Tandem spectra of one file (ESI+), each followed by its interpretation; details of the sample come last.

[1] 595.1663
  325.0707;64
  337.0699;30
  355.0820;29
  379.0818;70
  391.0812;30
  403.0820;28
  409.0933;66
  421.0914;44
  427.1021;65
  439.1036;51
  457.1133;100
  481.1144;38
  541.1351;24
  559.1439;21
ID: Vicenin 2, C27H30O15, [M+H]+, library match (level 2). SMILES O=c1cc(-c2ccc(O)cc2)oc2c(C3OC(CO)C(O)C(O)C3O)c(O)c(C3OC(CO)C(O)C(O)C3O)c(O)c12. Elutes at 226 s.
Assigned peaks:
- 559.1439 C27H27O13+ loss of 2 H2O
- 541.1351 C27H25O12+ loss of 3 H2O
- 481.1144 C25H21O10+
- 457.1133 C23H21O10+
- 427.1021 C22H19O9+
- 355.0820 C19H15O7+
- 325.0707 C18H13O6+

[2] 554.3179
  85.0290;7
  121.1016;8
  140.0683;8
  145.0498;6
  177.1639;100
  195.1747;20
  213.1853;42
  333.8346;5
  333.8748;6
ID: Ion C25H48NO12+, likely [M+NH4]+ of C25H44O12; structure open. Elutes at 235 s.
Assigned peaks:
- 213.1853 C13H25O2+
- 195.1747 C13H23O+
- 177.1639 C13H21+
- 145.0498 C6H9O4+
- 121.1016 C9H13+
- 85.0290 C4H5O2+

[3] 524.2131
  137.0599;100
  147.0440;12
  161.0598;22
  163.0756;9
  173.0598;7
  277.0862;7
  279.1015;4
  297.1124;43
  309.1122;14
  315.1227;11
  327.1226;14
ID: Ion C25H34NO11+, likely [M+NH4]+ of C25H30O11; structure open. Elutes at 238 s.
Chance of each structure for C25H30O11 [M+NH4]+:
- 6% COc1cc(C2Oc3c(OC4OC(CO)C(O)C(O)C4O)cc(C=CCO)cc3C2CO)ccc1O
- 4% COc1cc(C2Oc3cc(C=CCO)ccc3OC2CO)ccc1OC1OC(CO)C(O)C(O)C1O (in silico)
- 90% something else
Assigned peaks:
- 327.1226 C19H19O5+
- 315.1227 C18H19O5+
- 297.1124 C18H17O4+
- 279.1015 C18H15O3+
- 277.0862 C18H13O3+
- 173.0598 C11H9O2+
- 163.0756 C10H11O2+
- 161.0598 C10H9O2+
- 147.0440 C9H7O2+
- 137.0599 C8H9O2+

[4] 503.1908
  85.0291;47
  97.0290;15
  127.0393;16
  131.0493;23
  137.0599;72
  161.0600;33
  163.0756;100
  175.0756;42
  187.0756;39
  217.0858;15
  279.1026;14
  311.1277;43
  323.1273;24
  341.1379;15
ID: Composition C26H31O10+; not identified further. Elutes at 245 s.
Assigned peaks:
- 341.1379 C20H21O5+
- 311.1277 C19H19O4+
- 279.1026 C18H15O3+
- 217.0858 C13H13O3+
- 187.0756 C12H11O2+
- 175.0756 C11H11O2+
- 163.0756 C10H11O2+
- 161.0600 C10H9O2+
- 137.0599 C8H9O2+
- 131.0493 C9H7O+
- 127.0393 C6H7O3+
- 97.0290 C5H5O2+
- 85.0291 C4H5O2+

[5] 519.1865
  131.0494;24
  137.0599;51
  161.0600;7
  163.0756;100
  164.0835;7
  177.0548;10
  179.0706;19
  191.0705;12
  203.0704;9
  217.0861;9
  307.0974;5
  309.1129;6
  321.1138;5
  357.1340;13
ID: Composition C26H31O11+; not identified further. Elutes at 263 s.
Assigned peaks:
- 357.1340 C20H21O6+
- 321.1138 C20H17O4+
- 309.1129 C19H17O4+
- 307.0974 C19H15O4+
- 217.0861 C13H13O3+
- 203.0704 C12H11O3+
- 191.0705 C11H11O3+
- 179.0706 C10H11O3+
- 177.0548 C10H9O3+
- 163.0756 C10H11O2+
- 161.0600 C10H9O2+
- 137.0599 C8H9O2+
- 131.0494 C9H7O+

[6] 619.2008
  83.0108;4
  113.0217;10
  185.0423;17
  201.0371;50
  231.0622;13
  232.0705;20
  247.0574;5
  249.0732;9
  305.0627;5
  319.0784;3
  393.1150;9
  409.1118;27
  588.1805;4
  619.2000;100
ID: Ion C28H36NaO14+, likely [M+Na]+ of C28H36O14; structure open. Elutes at 270 s.
Assigned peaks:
- 619.2000 precursor
- 409.1118 C17H22NaO10+
- 249.0732 C11H14NaO5+
- 247.0574 C11H12NaO5+
- 232.0705 C11H13NaO4+•
- 201.0371 C6H10NaO6+
- 185.0423 C6H10NaO5+
- 113.0217 C3H6NaO3+
- 83.0108 C2H4NaO2+

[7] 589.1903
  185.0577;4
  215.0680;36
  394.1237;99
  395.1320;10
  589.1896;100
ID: Ion C27H34NaO13+, likely [M+Na]+ of C27H34O13; structure open. Likely class: Organooxygen compounds. Elutes at 274 s.
Chance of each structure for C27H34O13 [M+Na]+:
- 17% COc1cc(C(=O)C(CO)Oc2c(OC)cc(C=CCOC3OC(CO)C(O)C(O)C3O)cc2OC)ccc1O (in silico)
- 83% something else
Assigned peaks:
- 589.1896 precursor
- 395.1320 C17H24NaO9+
- 394.1237 C17H23NaO9+•
- 215.0680 C11H12NaO3+
- 185.0577 C10H10NaO2+

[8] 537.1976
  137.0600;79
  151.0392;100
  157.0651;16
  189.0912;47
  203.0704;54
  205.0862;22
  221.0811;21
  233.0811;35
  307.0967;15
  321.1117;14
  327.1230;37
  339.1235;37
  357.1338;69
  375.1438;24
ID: Composition C26H33O12+; not identified further. Likely class: Lignan glycosides. Elutes at 275 s.
Assigned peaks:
- 375.1438 C20H23O7+
- 357.1338 C20H21O6+
- 339.1235 C20H19O5+
- 327.1230 C19H19O5+
- 233.0811 C13H13O4+
- 221.0811 C12H13O4+
- 205.0862 C12H13O3+
- 203.0704 C12H11O3+
- 189.0912 C12H13O2+
- 157.0651 C11H9O+
- 151.0392 C8H7O3+
- 137.0600 C8H9O2+

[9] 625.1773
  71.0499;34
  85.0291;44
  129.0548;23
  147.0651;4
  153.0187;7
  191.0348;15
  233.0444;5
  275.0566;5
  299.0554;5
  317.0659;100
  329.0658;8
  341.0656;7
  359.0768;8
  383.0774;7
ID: Composition C28H33O16+; not identified further. Likely class: Flavonoids. Elutes at 277 s.
Assigned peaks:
- 383.0774 C20H15O8+
- 359.0768 C18H15O8+
- 341.0656 C18H13O7+
- 329.0658 C17H13O7+
- 317.0659 C16H13O7+
- 299.0554 C16H11O6+
- 233.0444 C12H9O5+
- 191.0348 C10H7O4+
- 153.0187 C7H5O4+
- 147.0651 C6H11O4+
- 129.0548 C6H9O3+
- 85.0291 C4H5O2+
- 71.0499 C4H7O+

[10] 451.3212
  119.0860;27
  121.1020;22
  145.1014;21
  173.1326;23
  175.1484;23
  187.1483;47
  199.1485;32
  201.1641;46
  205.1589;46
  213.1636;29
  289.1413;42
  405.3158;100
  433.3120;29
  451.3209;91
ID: Composition C30H43O3+; not identified further. Likely class: Prenol lipids. Elutes at 280 s.
Assigned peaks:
- 451.3209 precursor
- 433.3120 C30H41O2+ loss of H2O
- 405.3158 C29H41O+ loss of CH2O2
- 213.1636 C16H21+
- 205.1589 C14H21O+
- 201.1641 C15H21+
- 199.1485 C15H19+
- 187.1483 C14H19+
- 175.1484 C13H19+
- 173.1326 C13H17+
- 145.1014 C11H13+
- 121.1020 C9H13+
- 119.0860 C9H11+

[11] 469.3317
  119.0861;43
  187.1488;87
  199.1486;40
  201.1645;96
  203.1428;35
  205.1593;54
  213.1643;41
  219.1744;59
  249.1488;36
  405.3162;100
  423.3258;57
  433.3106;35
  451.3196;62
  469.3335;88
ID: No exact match. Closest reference: a known compound, C=C(C)C1CCC2(C(=O)O)CCC3(C)C(CCC4C5(C)CCC(=O)C(C)(C)C5C(O)CC43C)C12 ([M+H]+ 471.3469), shifted by -2.0157 (-H2). Likely C30H44O4, observed as [M+H]+. The scaffold is a hypothesis. Elutes at 281 s.
Assigned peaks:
- 469.3335 precursor
- 433.3106 C30H41O2+ loss of 2 H2O
- 405.3162 C29H41O+ loss of CH2O2 + H2O
- 219.1744 C15H23O+
- 213.1643 C16H21+
- 205.1593 C14H21O+
- 203.1428 C14H19O+
- 201.1645 C15H21+
- 199.1486 C15H19+
- 187.1488 C14H19+
- 119.0861 C9H11+

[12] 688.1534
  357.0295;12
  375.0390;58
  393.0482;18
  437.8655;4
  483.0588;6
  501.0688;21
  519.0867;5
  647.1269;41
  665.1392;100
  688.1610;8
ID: Unknown. Elutes at 282 s.

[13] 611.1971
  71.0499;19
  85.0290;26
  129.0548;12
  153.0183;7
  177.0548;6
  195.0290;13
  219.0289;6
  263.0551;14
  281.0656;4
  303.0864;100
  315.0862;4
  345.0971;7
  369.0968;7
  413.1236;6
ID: [M+H]+ of C28H34O15: Neohesperidin, COc1ccc(C2CC(=O)c3c(O)cc(OC4OC(CO)C(O)C(O)C4OC4OC(C)C(O)C(O)C4O)cc3O2)cc1O, or an isomer much like it. Likely class: Flavonoids. Elutes at 285 s.
Chance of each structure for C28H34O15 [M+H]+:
- 30% Hesperidin, COc1ccc(C2CC(=O)c3c(O)cc(OC4OC(COC5OC(C)C(O)C(O)C5O)C(O)C(O)C4O)cc3O2)cc1O
- 18% Neohesperidin, COc1ccc(C2CC(=O)c3c(O)cc(OC4OC(CO)C(O)C(O)C4OC4OC(C)C(O)C(O)C4O)cc3O2)cc1O
- 4% Clematin, COc1cc(C2CC(=O)c3c(O)cc(OC4OC(COC5OC(C)C(O)C(O)C5O)C(O)C(O)C4O)cc3O2)ccc1O
- 48% something else
Assigned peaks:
- 413.1236 C22H21O8+
- 369.0968 C20H17O7+
- 345.0971 C18H17O7+
- 315.0862 C17H15O6+
- 303.0864 C16H15O6+
- 281.0656 C13H13O7+
- 263.0551 C13H11O6+
- 219.0289 C11H7O5+
- 195.0290 C9H7O5+
- 177.0548 C10H9O3+
- 153.0183 C7H5O4+
- 129.0548 C6H9O3+
- 85.0290 C4H5O2+
- 71.0499 C4H7O+

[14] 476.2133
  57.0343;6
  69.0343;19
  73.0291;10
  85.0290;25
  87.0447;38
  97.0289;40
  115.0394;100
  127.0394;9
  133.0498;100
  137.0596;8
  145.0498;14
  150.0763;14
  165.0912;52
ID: Level 3: related to the [M+NH4]+ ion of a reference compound, CC(C)=CCc1cc(OC2OC(COC3OCC(O)(CO)C3O)C(O)C(O)C2O)ccc1O, with -CH2 (-14.0157 Da). That gives C21H30O11 ([M+NH4]+). Reads as one CH2 fewer (demethylated form or lower homolog). The scaffold is a hypothesis. Elutes at 289 s.
Assigned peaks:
- 165.0912 C10H13O2+
- 150.0763 C5H12NO4+
- 145.0498 C6H9O4+
- 133.0498 C5H9O4+
- 127.0394 C6H7O3+
- 115.0394 C5H7O3+
- 97.0289 C5H5O2+
- 87.0447 C4H7O2+
- 85.0290 C4H5O2+
- 73.0291 C3H5O2+
- 69.0343 C4H5O+
- 57.0343 C3H5O+

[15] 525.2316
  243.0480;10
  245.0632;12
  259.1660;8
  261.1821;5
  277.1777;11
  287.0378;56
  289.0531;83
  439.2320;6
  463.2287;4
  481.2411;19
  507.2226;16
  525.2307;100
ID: Ion C24H38NaO11+, likely [M+Na]+ of C24H38O11; structure open. Elutes at 291 s.
Assigned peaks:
- 525.2307 precursor
- 507.2226 C24H36NaO10+ loss of H2O
- 481.2411 C23H38NaO9+ loss of CO2
- 439.2320 C21H36NaO8+ loss of C3H2O3
- 289.0531 C9H14NaO9+
- 287.0378 C9H12NaO9+
- 277.1777 C15H26NaO3+
- 261.1821 C15H26NaO2+
- 245.0632 C8H14NaO7+
- 243.0480 C8H12NaO7+

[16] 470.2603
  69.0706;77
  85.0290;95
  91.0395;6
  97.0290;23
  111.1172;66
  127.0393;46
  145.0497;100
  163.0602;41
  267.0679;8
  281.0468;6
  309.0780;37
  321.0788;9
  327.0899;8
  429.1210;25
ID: Ion C20H40NO11+, likely [M+NH4]+ of C20H36O11; structure open. Elutes at 291 s.
Assigned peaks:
- 163.0602 C6H11O5+
- 145.0497 C6H9O4+
- 127.0393 C6H7O3+
- 111.1172 C8H15+
- 97.0290 C5H5O2+
- 91.0395 C3H7O3+
- 85.0290 C4H5O2+
- 69.0706 C5H9+

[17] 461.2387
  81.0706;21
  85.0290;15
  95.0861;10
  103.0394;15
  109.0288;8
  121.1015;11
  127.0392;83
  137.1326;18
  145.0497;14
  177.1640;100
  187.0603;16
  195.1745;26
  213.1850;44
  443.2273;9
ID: Ion C22H37O10+, likely [M+H]+ of C22H36O10; structure open. Elutes at 297 s.
Assigned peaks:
- 443.2273 C22H35O9+ loss of H2O
- 213.1850 C13H25O2+
- 195.1745 C13H23O+
- 187.0603 C8H11O5+
- 177.1640 C13H21+
- 145.0497 C6H9O4+
- 137.1326 C10H17+
- 127.0392 C6H7O3+
- 121.1015 C9H13+
- 109.0288 C6H5O2+
- 103.0394 C4H7O3+
- 95.0861 C7H11+
- 85.0290 C4H5O2+
- 81.0706 C6H9+

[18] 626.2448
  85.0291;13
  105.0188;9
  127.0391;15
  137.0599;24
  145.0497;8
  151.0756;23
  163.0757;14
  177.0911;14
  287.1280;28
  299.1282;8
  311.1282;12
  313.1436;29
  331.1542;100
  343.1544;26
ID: Ion C29H40NO14+, likely [M+NH4]+ of C29H36O14; structure open. Elutes at 298 s.
Chance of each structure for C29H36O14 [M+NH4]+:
- 21% COc1cc(C2Oc3c(OC)cc(CCCO)cc3C2COC2OC(COC(=O)CC(=O)O)C(O)C(O)C2O)ccc1O (in silico)
- 79% something else
Assigned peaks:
- 343.1544 C20H23O5+
- 331.1542 C19H23O5+
- 313.1436 C19H21O4+
- 311.1282 C19H19O4+
- 299.1282 C18H19O4+
- 287.1280 C17H19O4+
- 177.0911 C11H13O2+
- 163.0757 C10H11O2+
- 151.0756 C9H11O2+
- 145.0497 C6H9O4+
- 137.0599 C8H9O2+
- 127.0391 C6H7O3+
- 105.0188 C3H5O4+
- 85.0291 C4H5O2+

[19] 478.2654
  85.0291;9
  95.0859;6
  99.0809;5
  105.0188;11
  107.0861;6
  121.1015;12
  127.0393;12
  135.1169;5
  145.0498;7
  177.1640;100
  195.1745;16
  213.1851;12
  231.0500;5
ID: Ion C22H40NO10+, likely [M+NH4]+ of C22H36O10; structure open. Elutes at 299 s.
Assigned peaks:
- 231.0500 C9H11O7+
- 213.1851 C13H25O2+
- 195.1745 C13H23O+
- 177.1640 C13H21+
- 145.0498 C6H9O4+
- 135.1169 C10H15+
- 127.0393 C6H7O3+
- 121.1015 C9H13+
- 107.0861 C8H11+
- 105.0188 C3H5O4+
- 99.0809 C6H11O+
- 95.0859 C7H11+
- 85.0291 C4H5O2+

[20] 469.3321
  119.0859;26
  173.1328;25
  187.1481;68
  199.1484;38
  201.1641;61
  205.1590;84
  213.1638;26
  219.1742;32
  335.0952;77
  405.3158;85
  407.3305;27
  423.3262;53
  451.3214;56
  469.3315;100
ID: Composition C30H45O4+; not identified further. Likely class: Prenol lipids. Elutes at 301 s.
Assigned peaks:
- 469.3315 precursor
- 451.3214 C30H43O3+ loss of H2O
- 423.3262 C29H43O2+ loss of CH2O2
- 407.3305 C29H43O+ loss of CH2O3
- 405.3158 C29H41O+ loss of CH2O2 + H2O
- 219.1742 C15H23O+
- 213.1638 C16H21+
- 205.1590 C14H21O+
- 201.1641 C15H21+
- 199.1484 C15H19+
- 187.1481 C14H19+
- 173.1328 C13H17+
- 119.0859 C9H11+

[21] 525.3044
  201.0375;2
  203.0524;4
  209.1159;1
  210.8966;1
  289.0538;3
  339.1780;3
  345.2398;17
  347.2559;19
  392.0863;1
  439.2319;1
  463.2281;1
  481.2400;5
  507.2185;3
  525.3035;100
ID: Ion C26H46NaO9+, likely [M+Na]+ of C26H46O9; structure open. Elutes at 302 s.
Assigned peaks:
- 525.3035 precursor
- 439.2319 C21H36NaO8+ loss of C5H10O
- 347.2559 C20H36NaO3+
- 345.2398 C20H34NaO3+
- 339.1780 C16H28NaO6+
- 289.0538 C9H14NaO9+
- 209.1159 C10H18NaO3+
- 203.0524 C6H12NaO6+
- 201.0375 C6H10NaO6+

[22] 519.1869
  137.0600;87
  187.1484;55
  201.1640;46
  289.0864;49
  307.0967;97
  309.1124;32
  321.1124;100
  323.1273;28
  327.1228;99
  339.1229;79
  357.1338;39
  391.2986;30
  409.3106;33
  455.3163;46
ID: Composition C26H31O11+; not identified further. Elutes at 303 s.
Assigned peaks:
- 357.1338 C20H21O6+
- 339.1229 C20H19O5+
- 327.1228 C19H19O5+
- 321.1124 C20H17O4+
- 309.1124 C19H17O4+
- 307.0967 C19H15O4+
- 201.1640 C15H21+
- 187.1484 C14H19+
- 137.0600 C8H9O2+

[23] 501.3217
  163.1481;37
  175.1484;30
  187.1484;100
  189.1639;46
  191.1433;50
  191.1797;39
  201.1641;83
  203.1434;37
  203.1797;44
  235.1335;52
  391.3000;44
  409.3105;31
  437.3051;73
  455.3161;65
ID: Composition C30H45O6+; not identified further. Elutes at 305 s.
Assigned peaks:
- 455.3161 C29H43O4+ loss of CH2O2
- 437.3051 C29H41O3+ loss of CH2O2 + H2O
- 409.3105 C28H41O2+ loss of C2H4O4
- 391.3000 C28H39O+
- 235.1335 C14H19O3+
- 203.1797 C15H23+
- 203.1434 C14H19O+
- 201.1641 C15H21+
- 191.1797 C14H23+
- 191.1433 C13H19O+
- 189.1639 C14H21+
- 187.1484 C14H19+
- 175.1484 C13H19+
- 163.1481 C12H19+

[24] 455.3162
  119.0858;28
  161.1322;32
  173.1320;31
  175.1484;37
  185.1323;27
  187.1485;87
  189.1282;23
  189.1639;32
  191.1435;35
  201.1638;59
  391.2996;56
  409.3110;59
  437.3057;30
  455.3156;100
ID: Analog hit: a known compound | C=C(C)C1CCC2(C(=O)O)CCC3(C)C(CCC4C5(C)CCC(=O)C(C)(C)C5C(O)CC43C)C12 | [M+H]+ | delta -16.0313 | -CH4. Formula C29H42O4, [M+H]+. Treat the relationship as a lead only. Possibly an in-source product of scan 23. Elutes at 305 s.
Assigned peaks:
- 455.3156 precursor
- 437.3057 C29H41O3+ loss of H2O
- 391.2996 C28H39O+ loss of CH2O2 + H2O
- 201.1638 C15H21+
- 189.1639 C14H21+
- 189.1282 C13H17O+
- 187.1485 C14H19+
- 185.1323 C14H17+
- 175.1484 C13H19+
- 173.1320 C13H17+
- 161.1322 C12H17+
- 119.0858 C9H11+

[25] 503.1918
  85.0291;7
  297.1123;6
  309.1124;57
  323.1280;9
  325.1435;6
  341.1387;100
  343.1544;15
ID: Composition C26H31O10+; not identified further. Elutes at 311 s.
Assigned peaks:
- 343.1544 C20H23O5+
- 341.1387 C20H21O5+
- 325.1435 C20H21O4+
- 323.1280 C20H19O4+
- 309.1124 C19H17O4+
- 297.1123 C18H17O4+
- 85.0291 C4H5O2+

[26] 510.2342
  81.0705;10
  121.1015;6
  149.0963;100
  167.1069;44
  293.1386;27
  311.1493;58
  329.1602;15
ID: Ion C25H36NO10+, likely [M+NH4]+ of C25H32O10; structure open. Likely class: Saccharolipids. Elutes at 319 s.
Chance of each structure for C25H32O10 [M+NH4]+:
- 14% CC(C)(O)C1CC=C(C(=O)OCC2OC(Oc3ccc(C=CC(=O)O)cc3)C(O)C(O)C2O)CC1 (in silico)
- 86% something else
Assigned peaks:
- 329.1602 C16H25O7+
- 311.1493 C16H23O6+
- 293.1386 C16H21O5+
- 167.1069 C10H15O2+
- 149.0963 C10H13O+
- 121.1015 C9H13+
- 81.0705 C6H9+

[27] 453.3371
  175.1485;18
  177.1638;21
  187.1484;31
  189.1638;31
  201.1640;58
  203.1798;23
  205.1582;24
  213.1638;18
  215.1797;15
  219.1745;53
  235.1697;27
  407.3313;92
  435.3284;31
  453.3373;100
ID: Composition C30H45O3+; not identified further. Likely class: Prenol lipids. Elutes at 320 s.
Assigned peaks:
- 453.3373 precursor
- 407.3313 C29H43O+ loss of CH2O2
- 235.1697 C15H23O2+
- 219.1745 C15H23O+
- 215.1797 C16H23+
- 213.1638 C16H21+
- 205.1582 C14H21O+
- 203.1798 C15H23+
- 201.1640 C15H21+
- 189.1638 C14H21+
- 187.1484 C14H19+
- 177.1638 C13H21+
- 175.1485 C13H19+

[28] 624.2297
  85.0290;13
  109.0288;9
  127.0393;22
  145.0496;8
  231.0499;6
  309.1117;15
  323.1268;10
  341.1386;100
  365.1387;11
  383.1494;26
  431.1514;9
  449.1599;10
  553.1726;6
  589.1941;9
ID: Ion C29H38NO14+, likely [M+NH4]+ of C29H34O14; structure open. Elutes at 326 s.
Assigned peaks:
- 589.1941 C29H33O13+ loss of H2O + NH3
- 553.1726 C29H29O11+ loss of H9NO3
- 449.1599 C26H25O7+
- 383.1494 C22H23O6+
- 365.1387 C22H21O5+
- 341.1386 C20H21O5+
- 231.0499 C9H11O7+
- 145.0496 C6H9O4+
- 127.0393 C6H7O3+
- 109.0288 C6H5O2+
- 85.0290 C4H5O2+

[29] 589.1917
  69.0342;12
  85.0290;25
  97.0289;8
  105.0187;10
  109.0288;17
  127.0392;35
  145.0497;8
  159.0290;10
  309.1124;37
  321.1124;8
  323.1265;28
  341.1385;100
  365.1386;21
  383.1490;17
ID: Ion C29H33O13+, likely [M+H]+ of C29H32O13; structure open. Elutes at 326 s.
Assigned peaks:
- 383.1490 C22H23O6+
- 365.1386 C22H21O5+
- 341.1385 C20H21O5+
- 321.1124 C20H17O4+
- 309.1124 C19H17O4+
- 159.0290 C6H7O5+
- 145.0497 C6H9O4+
- 127.0392 C6H7O3+
- 109.0288 C6H5O2+
- 105.0187 C3H5O4+
- 97.0289 C5H5O2+
- 85.0290 C4H5O2+
- 69.0342 C4H5O+

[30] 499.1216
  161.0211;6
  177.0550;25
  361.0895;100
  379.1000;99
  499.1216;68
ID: Ion C23H24NaO11+, likely [M+Na]+ of C23H24O11; structure open. Likely class: Cinnamic acids and derivatives. Elutes at 327 s.
Chance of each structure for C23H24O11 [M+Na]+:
- 49% COc1cc(C=CC(=O)OCC2OC(Oc3ccccc3C(=O)O)C(O)C(O)C2O)ccc1O
- 51% something else
Assigned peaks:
- 499.1216 precursor
- 379.1000 C16H20NaO9+
- 361.0895 C16H18NaO8+
- 177.0550 C10H9O3+
- 161.0211 C7H6NaO3+

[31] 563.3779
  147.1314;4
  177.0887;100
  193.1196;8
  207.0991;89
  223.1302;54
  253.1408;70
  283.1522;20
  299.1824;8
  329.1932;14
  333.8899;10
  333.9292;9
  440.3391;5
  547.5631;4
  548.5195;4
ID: No annotation. Elutes at 345 s.

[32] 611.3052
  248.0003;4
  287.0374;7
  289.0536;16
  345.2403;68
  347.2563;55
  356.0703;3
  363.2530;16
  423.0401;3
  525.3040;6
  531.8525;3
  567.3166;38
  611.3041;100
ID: Ion C29H48NaO12+, likely [M+Na]+ of C29H48O12; structure open. Likely class: Prenol lipids. Elutes at 358 s.
Assigned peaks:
- 611.3041 precursor
- 567.3166 C28H48NaO10+ loss of CO2
- 525.3040 C26H46NaO9+ loss of C3H2O3
- 363.2530 C22H35O4+
- 347.2563 C20H36NaO3+
- 345.2403 C20H34NaO3+
- 289.0536 C9H14NaO9+
- 287.0374 C9H12NaO9+

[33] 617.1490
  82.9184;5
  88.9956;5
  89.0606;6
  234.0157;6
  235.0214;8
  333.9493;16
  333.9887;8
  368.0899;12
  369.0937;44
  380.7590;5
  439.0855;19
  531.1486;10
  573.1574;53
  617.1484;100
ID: Composition C27H30NaO15+; not identified further. Elutes at 358 s.
Assigned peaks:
- 617.1484 precursor
- 573.1574 C26H30NaO13+ loss of CO2
- 531.1486 C24H28NaO12+ loss of C3H2O3
- 439.0855 C17H20NaO12+
- 368.0899 C20H16O7+•
- 235.0214 C9H8NaO6+
- 234.0157 C11H6O6+•
- 89.0606 C4H9O2+

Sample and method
Species: Mentha x piperita
Acquired on: Orbitrap Fusion
Material: stem
Setting: botanical garden, adult live plants
Study: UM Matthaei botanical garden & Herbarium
